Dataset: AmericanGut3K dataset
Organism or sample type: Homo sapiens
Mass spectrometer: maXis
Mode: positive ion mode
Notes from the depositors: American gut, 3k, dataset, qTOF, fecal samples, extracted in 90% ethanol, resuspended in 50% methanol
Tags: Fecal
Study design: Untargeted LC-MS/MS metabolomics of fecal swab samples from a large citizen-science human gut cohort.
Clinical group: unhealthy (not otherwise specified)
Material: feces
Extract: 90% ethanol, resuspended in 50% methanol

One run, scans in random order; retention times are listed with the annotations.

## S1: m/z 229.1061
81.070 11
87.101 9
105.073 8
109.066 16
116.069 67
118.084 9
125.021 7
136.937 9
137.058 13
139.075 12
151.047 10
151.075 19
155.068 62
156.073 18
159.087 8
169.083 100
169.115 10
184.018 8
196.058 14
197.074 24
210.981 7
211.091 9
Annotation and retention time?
Composition C11H17O5+; not identified further. tR 2.20 min.
Annotated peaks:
81.070: C6H9+ loss of C5H8O5
125.021: C6H5O3+ loss of C5H12O2
137.058: C8H9O2+ loss of C3H8O3
139.075: C8H11O2+ loss of C3H6O3
151.075: C9H11O2+ loss of C2H6O3
155.068: C8H11O3+ loss of C3H6O2
169.083: C9H13O3+ loss of C2H4O2

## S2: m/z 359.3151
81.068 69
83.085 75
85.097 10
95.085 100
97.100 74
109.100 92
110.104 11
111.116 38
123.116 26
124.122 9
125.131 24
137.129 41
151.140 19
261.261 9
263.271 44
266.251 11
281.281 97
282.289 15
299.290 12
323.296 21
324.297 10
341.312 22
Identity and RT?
C21H43O4+; most likely C21H42O4 as [M+H]+. No structure assigned. Likely class: Fatty Acyls. tR 7.58 min.
Possible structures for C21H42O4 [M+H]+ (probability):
CCCCCCCCCCCCCCCC(O)CC(O)COC(C)=O (in silico) (19%)
methyl 3,8-dihydroxyicosanoate, CCCCCCCCCCCCC(O)CCCCC(O)CC(=O)OC (3%)
something else (78%)
Annotated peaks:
81.068: C6H9+
83.085: C6H11+
95.085: C7H11+
97.100: C7H13+
109.100: C8H13+
111.116: C8H15+
123.116: C9H15+
125.131: C9H17+
263.271: C19H35+ loss of C2H8O4
281.281: C19H37O+ loss of C2H6O3
299.290: C19H39O2+ loss of C2H4O2

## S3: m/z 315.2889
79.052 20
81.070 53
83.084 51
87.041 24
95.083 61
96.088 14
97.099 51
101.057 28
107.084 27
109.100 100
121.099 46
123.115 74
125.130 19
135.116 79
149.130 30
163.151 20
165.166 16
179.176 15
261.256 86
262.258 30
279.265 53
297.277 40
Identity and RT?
C19H39O3+; most likely C19H38O3 as [M+H]+. No structure assigned. tR 6.59 min.
Annotated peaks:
81.070: C6H9+
83.084: C6H11+
107.084: C8H11+
109.100: C8H13+
121.099: C9H13+ loss of C10H26O3
123.115: C9H15+ loss of C10H24O3
135.116: C10H15+ loss of C9H24O3
149.130: C11H17+ loss of C8H22O3
261.256: C19H33+ loss of 3 H2O
279.265: C19H35O+ loss of 2 H2O
297.277: C19H37O2+ loss of H2O

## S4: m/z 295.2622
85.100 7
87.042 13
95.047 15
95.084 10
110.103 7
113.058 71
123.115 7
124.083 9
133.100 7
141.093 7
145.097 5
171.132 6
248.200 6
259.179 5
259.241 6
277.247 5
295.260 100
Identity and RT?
Composition C19H35O2+; not identified further. tR 7.46 min.
Possible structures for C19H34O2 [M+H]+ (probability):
tridecyl (2E,4E)-hexa-2,4-dienoate, CC=CC=CC(=O)OCCCCCCCCCCCCC (18%)
something else (82%)
Annotated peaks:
85.100: C6H13+
95.047: C6H7O+
95.084: C7H11+
113.058: C6H9O2+ loss of C13H26
123.115: C9H15+ loss of C10H20O2
133.100: C10H13+ loss of C9H22O2
259.241: C19H31+ loss of 2 H2O
295.260: C19H35O2+ precursor

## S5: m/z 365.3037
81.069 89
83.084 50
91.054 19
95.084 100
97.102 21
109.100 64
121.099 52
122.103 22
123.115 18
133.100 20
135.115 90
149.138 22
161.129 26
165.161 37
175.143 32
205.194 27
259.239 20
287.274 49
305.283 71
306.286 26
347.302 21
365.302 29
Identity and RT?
Composition C23H41O3+; not identified further. tR 7.27 min.
Annotated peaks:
81.069: C6H9+
83.084: C6H11+
91.054: C7H7+
95.084: C7H11+
109.100: C8H13+
123.115: C9H15+
133.100: C10H13+
135.115: C10H15+
165.161: C12H21+
205.194: C15H25+ loss of C8H16O3
259.239: C19H31+ loss of C4H10O3
365.302: C23H41O3+ precursor

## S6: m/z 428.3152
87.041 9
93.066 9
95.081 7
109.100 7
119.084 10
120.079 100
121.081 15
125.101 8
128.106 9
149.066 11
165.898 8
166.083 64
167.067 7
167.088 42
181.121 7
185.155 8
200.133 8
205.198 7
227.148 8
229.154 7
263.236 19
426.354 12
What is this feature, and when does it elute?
C27H42NO3+; most likely C27H41NO3 as [M+H]+. No structure assigned. tR 7.30 min.
Annotated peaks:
109.100: C8H13+
119.084: C9H11+
120.079: C8H10N+
128.106: C7H14NO+
166.083: C9H12NO2+
181.121: C11H17O2+

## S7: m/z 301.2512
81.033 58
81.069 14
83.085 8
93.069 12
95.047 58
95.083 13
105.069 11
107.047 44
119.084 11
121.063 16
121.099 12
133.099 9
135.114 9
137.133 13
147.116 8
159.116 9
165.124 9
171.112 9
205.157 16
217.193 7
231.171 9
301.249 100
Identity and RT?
Composition C21H33O+; not identified further. tR 7.18 min.
Possible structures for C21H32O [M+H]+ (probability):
2-[(1E,8Z,11Z)-heptadeca-1,8,11-trienyl]furan, CCCCCC=CCC=CCCCCCC=Cc1ccco1 (19%)
something else (81%)
Annotated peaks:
81.033: C5H5O+
81.069: C6H9+
83.085: C6H11+
93.069: C7H9+
105.069: C8H9+ loss of C13H24O
107.047: C7H7O+ loss of C14H26
119.084: C9H11+ loss of C12H22O
121.063: C8H9O+ loss of C13H24
121.099: C9H13+ loss of C12H20O
133.099: C10H13+ loss of C11H20O
147.116: C11H15+ loss of C10H18O
159.116: C12H15+ loss of C9H18O
205.157: C14H21O+ loss of C7H12
217.193: C16H25+ loss of C5H8O
231.171: C16H23O+ loss of C5H10
301.249: C21H33O+ precursor

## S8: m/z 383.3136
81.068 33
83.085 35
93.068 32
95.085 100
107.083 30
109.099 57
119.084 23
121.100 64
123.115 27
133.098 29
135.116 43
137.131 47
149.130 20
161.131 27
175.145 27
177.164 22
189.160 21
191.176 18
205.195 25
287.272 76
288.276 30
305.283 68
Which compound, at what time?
C23H43O4+; most likely C23H42O4 as [M+H]+. No structure assigned. Likely class: Fatty Acyls. tR 7.29 min.
Possible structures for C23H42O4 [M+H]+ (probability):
2,4-dihydroxyhenicosa-12,15-dienyl acetate, CCCCCC=CCC=CCCCCCCCC(O)CC(O)COC(C)=O (37%)
something else (63%)
Annotated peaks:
81.068: C6H9+
83.085: C6H11+
93.068: C7H9+
95.085: C7H11+
109.099: C8H13+
119.084: C9H11+
121.100: C9H13+
123.115: C9H15+
135.116: C10H15+
137.131: C10H17+
149.130: C11H17+
161.131: C12H17+
175.145: C13H19+
191.176: C14H23+ loss of C9H20O4
287.272: C21H35+ loss of C2H8O4
